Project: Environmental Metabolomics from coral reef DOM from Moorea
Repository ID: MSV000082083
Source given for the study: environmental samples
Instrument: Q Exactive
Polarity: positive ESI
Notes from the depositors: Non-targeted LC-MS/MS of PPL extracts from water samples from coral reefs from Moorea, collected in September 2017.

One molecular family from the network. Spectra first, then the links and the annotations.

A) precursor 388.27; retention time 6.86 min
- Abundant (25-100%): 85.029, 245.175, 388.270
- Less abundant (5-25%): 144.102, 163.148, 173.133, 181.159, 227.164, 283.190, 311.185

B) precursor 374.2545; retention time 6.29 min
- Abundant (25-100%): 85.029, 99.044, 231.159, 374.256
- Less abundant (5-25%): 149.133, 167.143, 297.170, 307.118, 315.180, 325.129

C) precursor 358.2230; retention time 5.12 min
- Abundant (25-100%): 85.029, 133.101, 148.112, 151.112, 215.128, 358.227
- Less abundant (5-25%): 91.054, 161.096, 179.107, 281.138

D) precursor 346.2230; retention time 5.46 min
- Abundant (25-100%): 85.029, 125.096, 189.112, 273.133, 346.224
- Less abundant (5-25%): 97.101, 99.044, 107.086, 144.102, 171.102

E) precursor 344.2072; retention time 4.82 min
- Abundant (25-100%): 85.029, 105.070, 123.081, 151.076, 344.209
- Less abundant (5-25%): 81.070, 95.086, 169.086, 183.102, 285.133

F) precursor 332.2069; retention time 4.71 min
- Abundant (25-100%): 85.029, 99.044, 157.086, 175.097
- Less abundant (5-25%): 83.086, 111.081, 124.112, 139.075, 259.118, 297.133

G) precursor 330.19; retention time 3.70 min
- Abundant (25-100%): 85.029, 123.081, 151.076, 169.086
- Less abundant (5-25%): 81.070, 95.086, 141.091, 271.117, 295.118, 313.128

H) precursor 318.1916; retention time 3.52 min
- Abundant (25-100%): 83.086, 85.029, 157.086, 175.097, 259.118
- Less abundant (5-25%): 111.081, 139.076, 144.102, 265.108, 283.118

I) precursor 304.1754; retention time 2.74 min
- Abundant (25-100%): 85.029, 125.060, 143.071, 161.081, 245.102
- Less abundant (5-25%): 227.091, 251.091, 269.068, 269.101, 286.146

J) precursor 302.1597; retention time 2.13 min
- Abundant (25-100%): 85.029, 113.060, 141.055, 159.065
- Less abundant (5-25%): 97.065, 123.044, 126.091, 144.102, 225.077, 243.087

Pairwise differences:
D vs F: delta m/z 14.016, +CH2
F vs H: delta m/z 14.015, +CH2
D vs E: delta m/z 2.016, +H2
G vs H: delta m/z 11.998, +C
H vs I: delta m/z 14.016, +CH2
C vs H: delta m/z 40.031, +C3H4
H vs J: delta m/z 16.032, +CH4
A vs H: delta m/z 70.078, +C5H10
B vs H: delta m/z 56.063, +C4H8

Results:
F: Level 3: CAR 9:1;O2 | C16H29NO6 | [M+H]+.
D: CAR 10:1;O2, C17H31NO6, [M+H]+; acylcarnitine by its class-specific fragments.
H: CAR 8:1;O2, C15H27NO6, [M+H]+; acylcarnitine by its class-specific fragments.
E: Level 3: CAR 10:2;O2 | C17H29NO6 | [M+H]+.
G: [M+H]+ of CAR 9:2;O2, C16H27NO6 (rule-based lipid annotation).
I: Level 3: CAR 7:1;O2 | C14H25NO6 | [M+H]+.
C: Level 3: CAR 11:2;O2 | C18H31NO6 | [M+H]+.
J: Peaks explained: 141.055 C7H9O3+, 113.060 C6H9O2+, 85.029 C4H5O2+. Level 3: CAR 7:2;O2 | C14H23NO6 | [M+H]+.
A: acylcarnitine; CAR 13:1;O2; C20H37NO6; [M+H]+.
B: Lipid: CAR 12:1;O2 (C19H35NO6, [M+H]+).
